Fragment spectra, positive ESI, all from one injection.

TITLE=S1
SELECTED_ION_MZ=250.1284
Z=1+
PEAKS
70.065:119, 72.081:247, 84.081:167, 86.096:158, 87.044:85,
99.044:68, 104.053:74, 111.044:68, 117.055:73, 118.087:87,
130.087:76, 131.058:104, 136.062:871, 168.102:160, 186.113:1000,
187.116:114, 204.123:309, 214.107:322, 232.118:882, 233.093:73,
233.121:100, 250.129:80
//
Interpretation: Likely formula C10H19NO6 ([M+H]+, ion C10H20NO6+). Class: Carboxylic acids and derivatives. Retention 20 s.
Peaks:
  70.065 = C4H8N+
  72.081 = C4H10N+
  84.081 = C5H10N+
  86.096 = C5H12N+
  87.044 = C4H7O2+
  99.044 = C5H7O2+
  111.044 = C6H7O2+
  117.055 = C5H9O3+
  118.087 = C5H12NO2+
  130.087 = C6H12NO2+
  168.102 = C9H14NO2+
  186.113 = C9H16NO3+
  204.123 = C9H18NO4+
  214.107 = C10H16NO4+
  232.118 = C10H18NO5+
  250.129 = C10H20NO6+ precursor
Ranked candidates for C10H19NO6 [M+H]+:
  CC(C)C(NCC(=O)C(O)C(O)CO)C(=O)O, p=0.20
  CC(C)C(NCC1(O)OCC(O)C1O)C(=O)O (in silico), p=0.06
  not listed, p=0.74

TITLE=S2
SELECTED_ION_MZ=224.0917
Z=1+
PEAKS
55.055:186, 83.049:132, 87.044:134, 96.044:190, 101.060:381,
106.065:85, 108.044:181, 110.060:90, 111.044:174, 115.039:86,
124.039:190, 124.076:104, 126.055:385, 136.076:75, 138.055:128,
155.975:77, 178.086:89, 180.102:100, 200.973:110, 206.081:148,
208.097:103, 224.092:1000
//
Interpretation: Composition C11H14NO4+; not identified further. Retention 21 s.
Peaks:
  55.055 = C4H7+
  83.049 = C5H7O+
  87.044 = C4H7O2+
  96.044 = C5H6NO+
  101.060 = C5H9O2+
  106.065 = C7H8N+
  108.044 = C6H6NO+
  110.060 = C6H8NO+
  111.044 = C6H7O2+
  115.039 = C5H7O3+
  124.039 = C6H6NO2+
  124.076 = C7H10NO+
  126.055 = C6H8NO2+
  136.076 = C8H10NO+
  138.055 = C7H8NO2+
  178.086 = C10H12NO2+
  180.102 = C10H14NO2+
  206.081 = C11H12NO3+
  224.092 = C11H14NO4+ precursor

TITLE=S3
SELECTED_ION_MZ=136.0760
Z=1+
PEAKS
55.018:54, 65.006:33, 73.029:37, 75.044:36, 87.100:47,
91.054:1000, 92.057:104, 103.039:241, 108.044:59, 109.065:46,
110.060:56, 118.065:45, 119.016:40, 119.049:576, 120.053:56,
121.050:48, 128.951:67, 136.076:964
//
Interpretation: Composition C8H10NO+; not identified further. May be an in-source fragment. Retention 21 s.
Peaks:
  55.018 = C3H3O+
  91.054 = C7H7+
  108.044 = C6H6NO+
  109.065 = C7H9O+
  110.060 = C6H8NO+
  118.065 = C8H8N+
  119.049 = C8H7O+
  136.076 = C8H10NO+ precursor

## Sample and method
Organism or sample type: Homo sapiens
Mass spectrometer: Q Exactive
This injection: method: positive mode, Q Exactive; clinical group: schizophrenia; material: stool
Dataset: Schizophrenia and aging study
